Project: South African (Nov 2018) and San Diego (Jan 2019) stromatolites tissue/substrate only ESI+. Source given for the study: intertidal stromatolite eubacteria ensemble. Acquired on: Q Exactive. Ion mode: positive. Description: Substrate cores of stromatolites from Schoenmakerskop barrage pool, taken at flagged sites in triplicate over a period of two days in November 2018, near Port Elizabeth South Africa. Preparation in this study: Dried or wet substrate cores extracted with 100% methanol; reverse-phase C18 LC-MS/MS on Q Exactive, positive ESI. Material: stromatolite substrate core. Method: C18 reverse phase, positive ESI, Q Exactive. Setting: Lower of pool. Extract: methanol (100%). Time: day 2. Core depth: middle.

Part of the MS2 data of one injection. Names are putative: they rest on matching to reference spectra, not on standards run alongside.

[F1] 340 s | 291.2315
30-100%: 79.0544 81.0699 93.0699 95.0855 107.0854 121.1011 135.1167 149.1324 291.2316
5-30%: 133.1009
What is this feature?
Composition C19H31O2+; not identified further. Likely class: Fatty Acyls. Estimated probability 1.00.
Fragment ions: 291.2316: C19H31O2+ precursor; 149.1324: C11H17+; 135.1167: C10H15+; 133.1009: C10H13+; 121.1011: C9H13+; 107.0854: C8H11+; 95.0855: C7H11+; 93.0699: C7H9+; 81.0699: C6H9+; 79.0544: C6H7+

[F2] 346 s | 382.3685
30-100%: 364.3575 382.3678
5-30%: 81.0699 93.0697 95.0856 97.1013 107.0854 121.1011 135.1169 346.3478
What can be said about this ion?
Likely formula C24H47NO2 ([M+H]+, ion C24H48NO2+). Likely class: Fatty Acyls. Estimated probability 0.86.
Fragment ions: 382.3678: C24H48NO2+ precursor; 364.3575: C24H46NO+; 346.3478: C24H44N+; 135.1169: C10H15+; 121.1011: C9H13+; 107.0854: C8H11+; 97.1013: C7H13+; 95.0856: C7H11+; 93.0697: C7H9+; 81.0699: C6H9+

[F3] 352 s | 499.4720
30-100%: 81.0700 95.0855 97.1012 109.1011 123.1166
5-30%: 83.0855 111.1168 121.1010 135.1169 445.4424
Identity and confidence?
Composition C31H63O4+; not identified further. Estimated probability 1.00.
Fragment ions: 445.4424: C31H57O+; 135.1169: C10H15+; 123.1166: C9H15+; 121.1010: C9H13+; 111.1168: C8H15+; 109.1011: C8H13+; 97.1012: C7H13+; 95.0855: C7H11+; 83.0855: C6H11+; 81.0700: C6H9+

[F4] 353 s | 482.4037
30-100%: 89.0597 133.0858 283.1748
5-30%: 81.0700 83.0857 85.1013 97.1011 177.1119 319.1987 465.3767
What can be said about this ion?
Likely formula C25H52O7 ([M+NH4]+, ion C25H56NO7+). Likely class: Organooxygen compounds. Estimated probability 0.96.
Candidates for C25H52O7 [M+NH4]+, with the chance of each: CCCCCCCCCCCCCOCCOCCOCCOCCOCCOCCO, p=30%; CC(C)CCCCCCCCCCOCCOCCOCCOCCOCCOCCO, p=9%; other, p=61%
Fragment ions: 465.3767: C25H53O7+; 283.1748: C12H27O7+; 97.1011: C7H13+; 85.1013: C6H13+; 83.0857: C6H11+; 81.0700: C6H9+

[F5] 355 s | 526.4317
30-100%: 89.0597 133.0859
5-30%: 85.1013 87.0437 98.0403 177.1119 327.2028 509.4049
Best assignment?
Likely formula C27H56O8 ([M+NH4]+, ion C27H60NO8+). Likely class: Organooxygen compounds. Estimated probability 0.96.
Candidates for C27H56O8 [M+NH4]+, with the chance of each: CCCCCCCCCCCCCOCCOCCOCCOCCOCCOCCOCCO, p=19%; CCCCCCCCCCCC(C)OCCOCCOCCOCCOCCOCCOCCO (in silico), p=10%; other, p=71%
Fragment ions: 509.4049: C27H57O8+; 327.2028: C14H31O8+; 87.0437: C4H7O2+; 85.1013: C6H13+

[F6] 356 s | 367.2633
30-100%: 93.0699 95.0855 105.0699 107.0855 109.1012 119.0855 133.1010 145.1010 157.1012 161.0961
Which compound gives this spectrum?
Composition C25H35O2+; not identified further. Likely class: Prenol lipids. Estimated probability 0.99.
Candidates, with the chance of each: CC(C=O)=CC=CC=C(C)C=CC=C(C)C=CC1C(C)=CC(O)CC1(C)C as [M+H]+, p=19%; CC(C=O)=CC=CC=C(C)C=CC=C(C)C=CC1(O)C(C)(C)CCCC1(C)O as [M+H-H2O]+, p=8%; other, p=73%
Fragment ions: 161.0961: C11H13O+; 157.1012: C12H13+; 145.1010: C11H13+; 133.1010: C10H13+; 119.0855: C9H11+; 109.1012: C8H13+; 107.0855: C8H11+; 105.0699: C8H9+; 95.0855: C7H11+; 93.0699: C7H9+

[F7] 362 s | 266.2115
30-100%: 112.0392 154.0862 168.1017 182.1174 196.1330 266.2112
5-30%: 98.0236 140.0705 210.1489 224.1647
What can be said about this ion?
Composition C16H28NO2+; not identified further. Estimated probability 0.98.
Fragment ions: 266.2112: C16H28NO2+ precursor; 224.1647: C13H22NO2+; 210.1489: C12H20NO2+; 196.1330: C11H18NO2+; 182.1174: C10H16NO2+; 168.1017: C9H14NO2+; 154.0862: C8H12NO2+; 140.0705: C7H10NO2+; 112.0392: C5H6NO2+; 98.0236: C4H4NO2+

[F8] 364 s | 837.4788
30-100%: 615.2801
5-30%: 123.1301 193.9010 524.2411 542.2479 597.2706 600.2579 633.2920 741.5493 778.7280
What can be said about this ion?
Not annotated.

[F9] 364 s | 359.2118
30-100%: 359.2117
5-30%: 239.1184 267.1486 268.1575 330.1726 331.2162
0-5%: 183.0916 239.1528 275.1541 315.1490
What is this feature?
Likely formula C24H26N2O ([M+H]+, ion C24H27N2O+). Estimated probability 0.91.
Fragment ions: 359.2117: C24H27N2O+ precursor; 331.2162: C23H27N2+; 330.1726: C22H22N2O+•; 315.1490: C21H19N2O+; 275.1541: C19H19N2+; 268.1575: C17H20N2O+•; 267.1486: C17H19N2O+; 239.1184: C15H15N2O+; 183.0916: C12H11N2+

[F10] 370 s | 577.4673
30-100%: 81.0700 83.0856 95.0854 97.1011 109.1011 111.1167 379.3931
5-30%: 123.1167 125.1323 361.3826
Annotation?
C32H64O8, [M+H]+: CC(O)CCCCCCCCCCCCCCCCCCCCCC(O)CCOC1OC(CO)C(O)C(O)C1O or an isomer (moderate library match). Chain, branch and double-bond positions are not determined. Class: Fatty Acyls.
Fragment ions: 379.3931: C26H51O+; 125.1323: C9H17+; 123.1167: C9H15+; 111.1167: C8H15+; 109.1011: C8H13+; 97.1011: C7H13+; 95.0854: C7H11+

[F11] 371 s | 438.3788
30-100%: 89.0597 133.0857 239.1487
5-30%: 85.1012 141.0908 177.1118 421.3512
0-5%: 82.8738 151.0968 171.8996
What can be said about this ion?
Likely formula C23H48O6 ([M+NH4]+, ion C23H52NO6+). Likely class: Organooxygen compounds. Estimated probability 0.96.
Candidates for C23H48O6 [M+NH4]+, with the chance of each: 2-[2-[2-[2-(2-tridecoxyethoxy)ethoxy]ethoxy]ethoxy]ethanol, CCCCCCCCCCCCCOCCOCCOCCOCCOCCO, p=30%; other, p=70%
Fragment ions: 421.3512: C23H49O6+; 239.1487: C10H23O6+; 151.0968: C6H15O4+; 141.0908: C8H13O2+; 85.1012: C6H13+

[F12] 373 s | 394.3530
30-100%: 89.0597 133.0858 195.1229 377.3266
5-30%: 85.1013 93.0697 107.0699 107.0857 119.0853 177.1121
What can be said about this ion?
Likely formula C21H44O5 ([M+NH4]+, ion C21H48NO5+). Likely class: Organooxygen compounds. Estimated probability 0.93.
Candidates for C21H44O5 [M+NH4]+, with the chance of each: 2-[2-[2-(2-tridecoxyethoxy)ethoxy]ethoxy]ethanol, CCCCCCCCCCCCCOCCOCCOCCOCCO, p=13%; 2-[2-[2-(2-tridecan-7-yloxyethoxy)ethoxy]ethoxy]ethanol, CCCCCCC(CCCCCC)OCCOCCOCCOCCO, p=6%; CCCCCCCCCCCC(C)OCCOCCOCCOCCO (in silico), p=4%; other, p=77%
Fragment ions: 377.3266: C21H45O5+; 195.1229: C8H19O5+; 119.0853: C9H11+; 107.0857: C8H11+; 107.0699: C4H11O3+; 93.0697: C7H9+; 85.1013: C6H13+

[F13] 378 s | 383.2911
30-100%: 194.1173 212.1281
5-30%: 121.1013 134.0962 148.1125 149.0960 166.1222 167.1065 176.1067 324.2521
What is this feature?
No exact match. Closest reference: a known compound, CC(=O)OCCc1ccc(OCC(O)CNC(C)(C)C)cc1 ([M+NH4]+ 327.2278), shifted by +56.0626 (+C4H8). (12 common, 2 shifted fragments) Ion C21H39N2O4+, neutral C21H35NO4. Treat the relationship as a lead only.
Fragment ions: 324.2521: C19H34NO3+; 212.1281: C11H18NO3+; 194.1173: C11H16NO2+; 176.1067: C11H14NO+; 167.1065: C10H15O2+; 166.1222: C10H16NO+; 149.0960: C10H13O+; 148.1125: C10H14N+; 134.0962: C9H12N+; 121.1013: C9H13+

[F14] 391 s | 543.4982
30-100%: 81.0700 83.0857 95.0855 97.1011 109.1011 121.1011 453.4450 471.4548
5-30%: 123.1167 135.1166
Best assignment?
Likely formula C33H66O5 ([M+H]+, ion C33H67O5+). Estimated probability 0.99.
Candidates for C33H66O5 [M+H]+, with the chance of each: 2-[2,2,3,3-tetrakis(2-hydroxyethyl)cyclotricosyl]ethanol, OCCC1CCCCCCCCCCCCCCCCCCCCC(CCO)(CCO)C1(CCO)CCO, p=20%; cyclotritriacontane-1,1,2,2,3-pentol, OC1CCCCCCCCCCCCCCCCCCCCCCCCCCCCCCC(O)(O)C1(O)O, p=10%; [2,2,3,3-tetrakis(hydroxymethyl)cyclooctacosyl]methanol, OCC1CCCCCCCCCCCCCCCCCCCCCCCCCC(CO)(CO)C1(CO)CO, p=7%; other, p=63%
Fragment ions: 471.4548: C33H59O+; 453.4450: C33H57+; 135.1166: C10H15+; 123.1167: C9H15+; 121.1011: C9H13+; 109.1011: C8H13+; 97.1011: C7H13+; 95.0855: C7H11+; 83.0857: C6H11+; 81.0700: C6H9+

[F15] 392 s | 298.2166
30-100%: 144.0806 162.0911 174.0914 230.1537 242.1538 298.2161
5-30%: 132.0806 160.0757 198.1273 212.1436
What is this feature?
Likely formula C20H27NO ([M+H]+, ion C20H28NO+). Estimated probability 0.86.
Fragment ions: 298.2161: C20H28NO+ precursor; 242.1538: C16H20NO+; 230.1537: C15H20NO+; 212.1436: C15H18N+; 198.1273: C14H16N+; 174.0914: C11H12NO+; 162.0911: C10H12NO+; 160.0757: C10H10NO+; 144.0806: C10H10N+; 132.0806: C9H10N+

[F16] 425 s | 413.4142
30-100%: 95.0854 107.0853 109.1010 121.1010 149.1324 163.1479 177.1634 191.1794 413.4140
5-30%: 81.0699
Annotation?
Composition C30H53+; not identified further. Estimated probability 0.94.
Fragment ions: 413.4140: C30H53+ precursor; 191.1794: C14H23+; 177.1634: C13H21+; 163.1479: C12H19+; 149.1324: C11H17+; 121.1010: C9H13+; 109.1010: C8H13+; 107.0853: C8H11+; 95.0854: C7H11+; 81.0699: C6H9+

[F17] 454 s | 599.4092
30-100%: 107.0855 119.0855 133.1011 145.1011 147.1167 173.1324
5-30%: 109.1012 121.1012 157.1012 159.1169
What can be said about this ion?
Composition C40H55O4+; not identified further. Likely class: Prenol lipids. Estimated probability 0.99.
Fragment ions: 173.1324: C13H17+; 159.1169: C12H15+; 157.1012: C12H13+; 147.1167: C11H15+; 145.1011: C11H13+; 133.1011: C10H13+; 121.1012: C9H13+; 119.0855: C9H11+; 109.1012: C8H13+; 107.0855: C8H11+

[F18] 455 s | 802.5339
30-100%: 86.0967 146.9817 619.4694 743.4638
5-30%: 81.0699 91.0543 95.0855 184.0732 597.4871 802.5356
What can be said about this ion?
Likely formula C44H78NO8P ([M+Na]+, ion C44H78NNaO8P+). Likely class: Glycerophospholipids. Estimated probability 0.93.
Fragment ions: 802.5356: C44H78NNaO8P+ precursor; 743.4638: C41H69NaO8P+; 146.9817: C2H5NaO4P+; 95.0855: C7H11+; 91.0543: C7H7+; 86.0967: C5H12N+; 81.0699: C6H9+

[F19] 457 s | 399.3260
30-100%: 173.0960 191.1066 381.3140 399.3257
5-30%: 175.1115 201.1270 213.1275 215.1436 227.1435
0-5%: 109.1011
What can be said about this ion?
Likely formula C27H42O2 ([M+H]+, ion C27H43O2+). Likely class: Steroids and steroid derivatives. Estimated probability 0.91.
Candidates for C27H42O2 [M+H]+, with the chance of each: CC(C)CCCC(C)C1CCC2C3=C(CCC21C)C1(C)CCC(O)CC1=CC3=O, p=44%; CC1=C(C=CC2=CCCC3(C)C2CCC3C(C)CCCC(C)C)CC(O)CC1=O, p=6%; other, p=50%
Fragment ions: 399.3257: C27H43O2+ precursor; 381.3140: C27H41O+; 227.1435: C16H19O+; 215.1436: C15H19O+; 213.1275: C15H17O+; 201.1270: C14H17O+; 191.1066: C12H15O2+; 175.1115: C12H15O+; 173.0960: C12H13O+; 109.1011: C8H13+

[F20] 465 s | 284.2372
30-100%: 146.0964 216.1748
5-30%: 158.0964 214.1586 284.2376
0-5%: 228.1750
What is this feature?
Composition C20H30N+; not identified further. Estimated probability 0.98.
Fragment ions: 284.2376: C20H30N+ precursor; 228.1750: C16H22N+; 216.1748: C15H22N+; 214.1586: C15H20N+; 158.0964: C11H12N+; 146.0964: C10H12N+

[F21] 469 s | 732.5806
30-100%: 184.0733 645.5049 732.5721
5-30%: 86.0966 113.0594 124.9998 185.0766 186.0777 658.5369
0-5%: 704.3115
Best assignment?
Not annotated.

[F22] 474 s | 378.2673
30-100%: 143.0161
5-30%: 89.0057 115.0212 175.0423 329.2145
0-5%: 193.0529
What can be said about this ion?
Composition C19H40NO4S+; not identified further. Likely class: Carboxylic acids and derivatives. Estimated probability 0.97.
Fragment ions: 329.2145: C18H33O3S+; 193.0529: C7H13O4S+; 175.0423: C7H11O3S+; 143.0161: C6H7O2S+; 115.0212: C5H7OS+; 89.0057: C3H5OS+

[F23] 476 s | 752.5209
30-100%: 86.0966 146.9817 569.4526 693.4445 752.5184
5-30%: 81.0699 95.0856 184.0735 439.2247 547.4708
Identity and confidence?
Likely formula C40H76NO8P ([M+Na]+, ion C40H76NNaO8P+). Likely class: Glycerophospholipids. Estimated probability 0.96.
Fragment ions: 752.5184: C40H76NNaO8P+ precursor; 693.4445: C37H67NaO8P+; 146.9817: C2H5NaO4P+; 95.0856: C7H11+; 86.0966: C5H12N+; 81.0699: C6H9+

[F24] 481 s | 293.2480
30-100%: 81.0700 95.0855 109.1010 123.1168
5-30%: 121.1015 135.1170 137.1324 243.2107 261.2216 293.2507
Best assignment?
Likely formula C19H32O2 ([M+H]+, ion C19H33O2+). Likely class: Fatty Acyls. Estimated probability 0.93.
Fragment ions: 293.2507: C19H33O2+ precursor; 261.2216: C18H29O+; 243.2107: C18H27+; 137.1324: C10H17+; 135.1170: C10H15+; 123.1168: C9H15+; 121.1015: C9H13+; 109.1010: C8H13+; 95.0855: C7H11+; 81.0700: C6H9+

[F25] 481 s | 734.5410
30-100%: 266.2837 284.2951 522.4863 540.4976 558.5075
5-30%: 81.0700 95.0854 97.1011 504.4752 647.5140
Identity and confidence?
Likely formula C39H75NO11 ([M+H]+, ion C39H76NO11+). Estimated probability 0.96.
Fragment ions: 558.5075: C33H68NO5+; 540.4976: C33H66NO4+; 522.4863: C33H64NO3+; 504.4752: C33H62NO2+; 284.2951: C18H38NO+; 266.2837: C18H36N+; 97.1011: C7H13+; 95.0854: C7H11+; 81.0700: C6H9+

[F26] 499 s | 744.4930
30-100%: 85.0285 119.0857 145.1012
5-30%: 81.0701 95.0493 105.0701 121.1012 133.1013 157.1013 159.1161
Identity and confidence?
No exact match. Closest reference: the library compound, CC(CC(O)C(O)C(C)(C)O)C1CCC2(C)C3CCC4C(C)(C(=O)OC5OC(CO)C(O)C(O)C5O)C(O)CC(O)C45CC35CCC12C ([M+NH4]+ 702.4423), shifted by +42.0470 (+C3H6). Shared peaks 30, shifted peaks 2. Ion C39H70NO12+, neutral C39H66O12. Treat the relationship as a lead only.
Fragment ions: 159.1161: C12H15+; 157.1013: C12H13+; 145.1012: C11H13+; 133.1013: C10H13+; 121.1012: C9H13+; 119.0857: C9H11+; 105.0701: C8H9+; 95.0493: C6H7O+; 85.0285: C4H5O2+; 81.0701: C6H9+

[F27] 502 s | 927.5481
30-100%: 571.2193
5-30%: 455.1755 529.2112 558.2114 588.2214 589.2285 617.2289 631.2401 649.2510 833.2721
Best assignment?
Unassigned.

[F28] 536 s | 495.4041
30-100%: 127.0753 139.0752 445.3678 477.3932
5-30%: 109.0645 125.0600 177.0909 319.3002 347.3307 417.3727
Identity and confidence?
Composition C30H55O5+; not identified further. Estimated probability 0.99.
Fragment ions: 477.3932: C30H53O4+; 445.3678: C29H49O3+; 417.3727: C28H49O2+; 347.3307: C24H43O+; 319.3002: C22H39O+; 177.0909: C11H13O2+; 139.0752: C8H11O2+; 127.0753: C7H11O2+; 125.0600: C7H9O2+; 109.0645: C7H9O+

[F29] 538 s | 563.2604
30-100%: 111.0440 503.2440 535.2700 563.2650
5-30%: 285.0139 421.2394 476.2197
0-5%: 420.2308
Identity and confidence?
No confident match or formula.

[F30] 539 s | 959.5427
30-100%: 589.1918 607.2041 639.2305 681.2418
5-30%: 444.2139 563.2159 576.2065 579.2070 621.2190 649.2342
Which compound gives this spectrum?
No annotation.
